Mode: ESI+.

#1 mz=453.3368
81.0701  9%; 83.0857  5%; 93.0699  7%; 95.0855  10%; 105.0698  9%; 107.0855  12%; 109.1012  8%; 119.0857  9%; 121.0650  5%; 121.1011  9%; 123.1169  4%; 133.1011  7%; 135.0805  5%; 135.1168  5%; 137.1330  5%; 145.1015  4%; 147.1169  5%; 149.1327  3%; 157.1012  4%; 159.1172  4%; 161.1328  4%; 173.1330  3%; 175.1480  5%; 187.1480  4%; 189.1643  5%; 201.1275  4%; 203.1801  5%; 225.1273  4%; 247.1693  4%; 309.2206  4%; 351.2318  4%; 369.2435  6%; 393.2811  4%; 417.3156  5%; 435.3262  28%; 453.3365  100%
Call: The ion is C30H45O3+. It comes off at 337 s.
Peak formulas, by exact mass: 81.0701 = C6H9+ | 83.0857 = C6H11+ | 93.0699 = C7H9+ | 95.0855 = C7H11+ | 105.0698 = C8H9+ | 107.0855 = C8H11+ | 109.1012 = C8H13+ | 119.0857 = C9H11+ | 121.0650 = C8H9O+ | 121.1011 = C9H13+ | 123.1169 = C9H15+ | 133.1011 = C10H13+ | 135.0805 = C9H11O+ | 135.1168 = C10H15+ | 137.1330 = C10H17+ | 145.1015 = C11H13+ | 147.1169 = C11H15+ | 149.1327 = C11H17+ | 157.1012 = C12H13+ | 159.1172 = C12H15+ | 161.1328 = C12H17+ | 173.1330 = C13H17+ | 175.1480 = C13H19+ | 187.1480 = C14H19+ | 189.1643 = C14H21+ | 201.1275 = C14H17O+ | 203.1801 = C15H23+ | 225.1273 = C16H17O+ | 247.1693 = C16H23O2+ | 309.2206 = C22H29O+ | 351.2318 = C24H31O2+ | 369.2435 = C24H33O3+ (loss of C6H12) | 417.3156 = C30H41O+ (loss of 2 H2O) | 435.3262 = C30H43O2+ (loss of H2O) | 453.3365 = C30H45O3+ precursor

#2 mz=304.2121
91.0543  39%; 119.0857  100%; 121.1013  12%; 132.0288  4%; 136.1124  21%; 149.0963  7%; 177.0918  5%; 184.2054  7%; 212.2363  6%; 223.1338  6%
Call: Tentative composition C15H30NO5+. It comes off at 340 s.
Peak formulas, by exact mass: 91.0543 = C7H7+ | 119.0857 = C9H11+ | 121.1013 = C9H13+ | 149.0963 = C10H13O+ | 184.2054 = C12H26N+ | 223.1338 = C13H19O3+ (loss of C2H11NO2)

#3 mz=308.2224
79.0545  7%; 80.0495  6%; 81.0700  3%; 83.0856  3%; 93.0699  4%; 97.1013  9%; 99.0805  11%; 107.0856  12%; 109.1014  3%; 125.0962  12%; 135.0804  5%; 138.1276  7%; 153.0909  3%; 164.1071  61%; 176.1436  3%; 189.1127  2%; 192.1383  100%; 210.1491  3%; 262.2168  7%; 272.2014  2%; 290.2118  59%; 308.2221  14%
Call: Likely formula C18H29NO3 ([M+H]+, ion C18H30NO3+). It comes off at 341 s.
Peak formulas, by exact mass: 79.0545 = C6H7+ | 80.0495 = C5H6N+ | 97.1013 = C7H13+ | 99.0805 = C6H11O+ | 107.0856 = C8H11+ | 125.0962 = C8H13O+ | 135.0804 = C9H11O+ | 138.1276 = C9H16N+ | 164.1071 = C10H14NO+ | 192.1383 = C12H18NO+ | 262.2168 = C17H28NO+ (loss of CH2O2) | 290.2118 = C18H28NO2+ (loss of H2O) | 308.2221 = C18H30NO3+ precursor
Possible structures for C18H29NO3 [M+H]+ (probability): CCCCCc1ccc(C(=O)CCCCCCCC(=O)O)[nH]1 (in silico) (0.19) | something else (0.81)

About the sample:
Source given for the study: Homo sapiens
Instrument: Q Exactive
Setting: house
Extract: ethanol
Material: surface swab
Dataset: Homechem LCMS data
Keywords: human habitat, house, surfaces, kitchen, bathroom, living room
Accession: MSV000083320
